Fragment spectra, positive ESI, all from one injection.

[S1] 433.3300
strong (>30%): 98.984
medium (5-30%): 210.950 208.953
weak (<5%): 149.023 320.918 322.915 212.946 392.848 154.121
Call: No annotation. tR 4986 s.

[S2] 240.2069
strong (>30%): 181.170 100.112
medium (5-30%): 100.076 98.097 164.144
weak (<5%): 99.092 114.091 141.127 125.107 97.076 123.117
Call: C13H26N3O+ fits the precursor and fragments; [M+H]+ of C13H25N3O. Structure not assigned. tR 5072 s.
Fragment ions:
98.097 C6H12N+
99.092 C5H11N2+
100.076 C5H10NO+
100.112 C6H14N+
164.144 C11H18N+
181.170 C11H21N2+

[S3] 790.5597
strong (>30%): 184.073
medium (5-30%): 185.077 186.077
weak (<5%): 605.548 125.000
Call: Likely formula C42H80NO10P ([M+H]+, ion C42H81NO10P+). tR 4975 s.
Fragment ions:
184.073 C5H15NO4P+
605.548 C39H73O4+

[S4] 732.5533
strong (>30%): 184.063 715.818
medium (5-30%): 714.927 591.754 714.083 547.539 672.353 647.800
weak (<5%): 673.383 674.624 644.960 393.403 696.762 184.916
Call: No confident match or formula. tR 5162 s.

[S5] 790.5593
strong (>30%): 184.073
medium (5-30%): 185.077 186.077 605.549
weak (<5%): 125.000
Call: Likely formula C42H80NO10P ([M+H]+, ion C42H81NO10P+). tR 5042 s.
Fragment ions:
184.073 C5H15NO4P+
605.549 C39H73O4+

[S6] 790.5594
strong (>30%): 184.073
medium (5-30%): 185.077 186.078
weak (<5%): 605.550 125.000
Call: Likely formula C42H80NO10P ([M+H]+, ion C42H81NO10P+). Class: Glycerophospholipids. tR 4910 s.
Fragment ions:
184.073 C5H15NO4P+

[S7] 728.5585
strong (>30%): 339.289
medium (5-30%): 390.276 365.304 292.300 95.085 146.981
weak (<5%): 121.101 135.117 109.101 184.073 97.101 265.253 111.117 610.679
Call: Likely formula C41H78NO7P ([M+H]+, ion C41H79NO7P+). Class: Glycerophospholipids. tR 5035 s.
Fragment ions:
95.085 C7H11+
97.101 C7H13+
109.101 C8H13+
121.101 C9H13+
135.117 C10H15+
184.073 C5H15NO4P+
265.253 C18H33O+
292.300 C20H38N+
339.289 C21H39O3+
365.304 C23H41O3+
390.276 C20H41NO4P+

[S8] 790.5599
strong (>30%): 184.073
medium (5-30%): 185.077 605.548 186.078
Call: Likely formula C42H80NO10P ([M+H]+, ion C42H81NO10P+). Class: Glycerophospholipids. tR 5315 s.
Fragment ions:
184.073 C5H15NO4P+
605.548 C39H73O4+

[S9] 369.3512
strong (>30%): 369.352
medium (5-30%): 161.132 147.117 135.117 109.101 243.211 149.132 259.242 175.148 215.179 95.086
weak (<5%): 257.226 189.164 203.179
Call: Ion formula C27H45+; adduct and structure open. Class: Steroids and steroid derivatives. tR 4594 s.
Fragment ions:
95.086 C7H11+
109.101 C8H13+
135.117 C10H15+
147.117 C11H15+
149.132 C11H17+
161.132 C12H17+
175.148 C13H19+
189.164 C14H21+
203.179 C15H23+
215.179 C16H23+
243.211 C18H27+
257.226 C19H29+
259.242 C19H31+
369.352 C27H45+ precursor

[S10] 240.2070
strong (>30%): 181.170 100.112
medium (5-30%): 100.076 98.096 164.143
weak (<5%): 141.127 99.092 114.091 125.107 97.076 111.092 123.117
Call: Best formula C13H25N3O as [M+H]+; not identified further. tR 5340 s.
Fragment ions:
98.096 C6H12N+
99.092 C5H11N2+
100.076 C5H10NO+
100.112 C6H14N+
114.091 C6H12NO+
141.127 C9H17O+
164.143 C11H18N+
181.170 C11H21N2+

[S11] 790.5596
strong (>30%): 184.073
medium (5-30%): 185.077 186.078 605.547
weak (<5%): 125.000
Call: Likely formula C42H80NO10P ([M+H]+, ion C42H81NO10P+). Class: Glycerophospholipids. tR 5180 s.
Fragment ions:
184.073 C5H15NO4P+
605.547 C39H73O4+

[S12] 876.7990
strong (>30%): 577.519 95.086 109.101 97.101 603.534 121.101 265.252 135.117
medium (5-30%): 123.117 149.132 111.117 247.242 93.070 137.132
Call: [M+NH4]+ of TG 52:2, C55H102O6 (rule-based lipid annotation). Only the total of carbons and double bonds is known. tR 4397 s.
Fragment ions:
93.070 C7H9+
95.086 C7H11+
97.101 C7H13+
109.101 C8H13+
111.117 C8H15+
121.101 C9H13+
123.117 C9H15+
135.117 C10H15+
137.132 C10H17+
149.132 C11H17+
247.242 C18H31+
265.252 C18H33O+
577.519 C37H69O4+
603.534 C39H71O4+

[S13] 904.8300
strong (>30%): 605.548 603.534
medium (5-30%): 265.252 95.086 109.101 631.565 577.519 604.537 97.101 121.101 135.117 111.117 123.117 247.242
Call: [M+NH4]+ of TG 54:2, C57H106O6 (rule-based lipid annotation). Sum composition; the individual chains are not resolved. tR 4396 s.
Fragment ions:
95.086 C7H11+
97.101 C7H13+
109.101 C8H13+
111.117 C8H15+
121.101 C9H13+
123.117 C9H15+
135.117 C10H15+
247.242 C18H31+
265.252 C18H33O+
577.519 C37H69O4+
603.534 C39H71O4+
605.548 C39H73O4+
631.565 C41H75O4+

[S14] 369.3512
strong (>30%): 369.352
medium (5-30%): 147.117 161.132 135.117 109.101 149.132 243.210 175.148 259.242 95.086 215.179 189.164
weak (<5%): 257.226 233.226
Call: Ion formula C27H45+; adduct and structure open. Class: Steroids and steroid derivatives. tR 4534 s.
Fragment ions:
95.086 C7H11+
109.101 C8H13+
135.117 C10H15+
147.117 C11H15+
149.132 C11H17+
161.132 C12H17+
175.148 C13H19+
189.164 C14H21+
215.179 C16H23+
233.226 C17H29+
243.210 C18H27+
257.226 C19H29+
259.242 C19H31+
369.352 C27H45+ precursor

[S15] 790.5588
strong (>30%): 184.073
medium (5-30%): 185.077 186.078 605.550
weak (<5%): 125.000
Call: Likely formula C42H80NO10P ([M+H]+, ion C42H81NO10P+). Class: Glycerophospholipids. tR 5108 s.
Fragment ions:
184.073 C5H15NO4P+
605.550 C39H73O4+

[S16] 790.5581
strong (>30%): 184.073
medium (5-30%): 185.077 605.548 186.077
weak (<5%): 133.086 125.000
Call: Likely formula C42H80NO10P ([M+H]+, ion C42H81NO10P+). Class: Glycerophospholipids. tR 5382 s.
Fragment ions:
184.073 C5H15NO4P+
605.548 C39H73O4+

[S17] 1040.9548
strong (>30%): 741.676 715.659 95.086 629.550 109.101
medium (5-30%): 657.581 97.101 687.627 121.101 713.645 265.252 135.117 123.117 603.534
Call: Likely formula C67H122O6 ([M+NH4]+, ion C67H126NO6+). Class: Glycerolipids. tR 4405 s.
Fragment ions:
95.086 C7H11+
97.101 C7H13+
109.101 C8H13+
121.101 C9H13+
123.117 C9H15+
135.117 C10H15+
265.252 C18H33O+
603.534 C39H71O4+
629.550 C41H73O4+
657.581 C43H77O4+
687.627 C45H83O4+
713.645 C47H85O4+
715.659 C47H87O4+
741.676 C49H89O4+

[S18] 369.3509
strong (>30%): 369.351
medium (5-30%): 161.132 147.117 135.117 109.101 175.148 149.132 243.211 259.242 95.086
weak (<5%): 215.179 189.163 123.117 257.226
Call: Ion formula C27H45+; adduct and structure open. Class: Steroids and steroid derivatives. Possibly formed in the source. tR 4408 s.
Fragment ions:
95.086 C7H11+
109.101 C8H13+
123.117 C9H15+
135.117 C10H15+
147.117 C11H15+
149.132 C11H17+
161.132 C12H17+
175.148 C13H19+
189.163 C14H21+
215.179 C16H23+
243.211 C18H27+
257.226 C19H29+
259.242 C19H31+
369.351 C27H45+ precursor

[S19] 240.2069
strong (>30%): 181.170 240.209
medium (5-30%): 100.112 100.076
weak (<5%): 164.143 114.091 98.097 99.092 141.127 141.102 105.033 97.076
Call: C13H26N3O+ fits the precursor and fragments; [M+H]+ of C13H25N3O. Structure not assigned. tR 5007 s.
Fragment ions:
100.076 C5H10NO+
100.112 C6H14N+
181.170 C11H21N2+
240.209 C13H26N3O+ precursor

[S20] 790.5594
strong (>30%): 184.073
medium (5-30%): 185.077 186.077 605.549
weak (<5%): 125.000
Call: Likely formula C42H80NO10P ([M+H]+, ion C42H81NO10P+). Class: Glycerophospholipids. tR 5247 s.
Fragment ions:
184.073 C5H15NO4P+
605.549 C39H73O4+

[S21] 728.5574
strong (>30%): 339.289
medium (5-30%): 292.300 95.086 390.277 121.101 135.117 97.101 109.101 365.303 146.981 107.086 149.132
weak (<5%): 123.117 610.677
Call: Likely formula C41H78NO7P ([M+H]+, ion C41H79NO7P+). tR 4804 s.
Fragment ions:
95.086 C7H11+
97.101 C7H13+
107.086 C8H11+
109.101 C8H13+
121.101 C9H13+
123.117 C9H15+
135.117 C10H15+
149.132 C11H17+
292.300 C20H38N+
339.289 C21H39O3+
365.303 C23H41O3+

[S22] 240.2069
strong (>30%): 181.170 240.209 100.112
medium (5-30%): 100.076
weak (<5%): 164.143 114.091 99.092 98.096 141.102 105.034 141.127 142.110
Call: Formula C13H25N3O ([M+H]+), rings plus double bonds: 3. No structure assigned. tR 5140 s.
Fragment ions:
100.076 C5H10NO+
100.112 C6H14N+
164.143 C11H18N+
181.170 C11H21N2+
240.209 C13H26N3O+ precursor

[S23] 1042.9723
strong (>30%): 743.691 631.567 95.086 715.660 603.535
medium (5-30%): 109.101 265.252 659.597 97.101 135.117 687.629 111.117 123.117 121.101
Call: Tentative composition C67H128NO6+. tR 4433 s.
Fragment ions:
95.086 C7H11+
97.101 C7H13+
109.101 C8H13+
111.117 C8H15+
121.101 C9H13+
123.117 C9H15+
135.117 C10H15+
265.252 C18H33O+
603.535 C39H71O4+
631.567 C41H75O4+
659.597 C43H79O4+
687.629 C45H83O4+
715.660 C47H87O4+
743.691 C49H91O4+

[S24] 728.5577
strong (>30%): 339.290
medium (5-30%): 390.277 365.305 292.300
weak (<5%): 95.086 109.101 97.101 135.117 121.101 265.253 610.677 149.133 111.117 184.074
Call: Likely formula C41H78NO7P ([M+H]+, ion C41H79NO7P+). Class: Glycerophospholipids. tR 4645 s.
Fragment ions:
95.086 C7H11+
97.101 C7H13+
109.101 C8H13+
292.300 C20H38N+
339.290 C21H39O3+
365.305 C23H41O3+

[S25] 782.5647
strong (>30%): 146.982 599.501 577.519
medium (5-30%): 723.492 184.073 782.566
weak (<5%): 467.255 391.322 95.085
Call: [M+Na]+ of PC 34:1, C42H82NO8P. tR 5371 s.
Fragment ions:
146.982 C2H5NaO4P+
467.255 C23H41NaO6P+
723.492 C39H73NaO8P+
782.566 C42H82NNaO8P+ precursor

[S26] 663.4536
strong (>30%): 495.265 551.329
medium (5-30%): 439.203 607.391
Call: C42H63O4P, seen as [M+H]+. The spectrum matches Tris(2,4-di-tert-butylphenyl)phosphate, c1c(C(C)(C)C)ccc(OP(=O)(Oc2ccc(C(C)(C)C)cc2C(C)(C)C)Oc2ccc(C(C)(C)C)cc2C(C)(C)C)c1C(C)(C)C (MSI level 2). Isomers are not excluded. tR 4766 s.
Fragment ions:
439.203 C26H32O4P+
495.265 C30H40O4P+
551.329 C34H48O4P+
607.391 C38H56O4P+

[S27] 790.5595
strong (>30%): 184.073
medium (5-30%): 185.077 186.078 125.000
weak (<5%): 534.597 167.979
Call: Likely formula C42H80NO10P ([M+H]+, ion C42H81NO10P+). Class: Glycerophospholipids. tR 4776 s.
Fragment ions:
125.000 C2H6O4P+
184.073 C5H15NO4P+
534.597 C37H76N+

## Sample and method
Organism: Homo sapiens
Acquired on: LTQ Orbitrap Velos
Preparation in this study: MPLEx chloroform/methanol extraction of cells; lipid (organic) phase dried and analysed by reversed-phase LC-MS/MS on LTQ Orbitrap Velos, positive mode, HSS T3 column.
Time: 12 h
Material: primary human airway epithelial cells
Treatment: icMERS-CoV infection
Method: lipidomics, positive mode, LC-MS/MS, LTQ Orbitrap Velos
Extract: MPLEx chloroform/methanol, lipid phase
Project: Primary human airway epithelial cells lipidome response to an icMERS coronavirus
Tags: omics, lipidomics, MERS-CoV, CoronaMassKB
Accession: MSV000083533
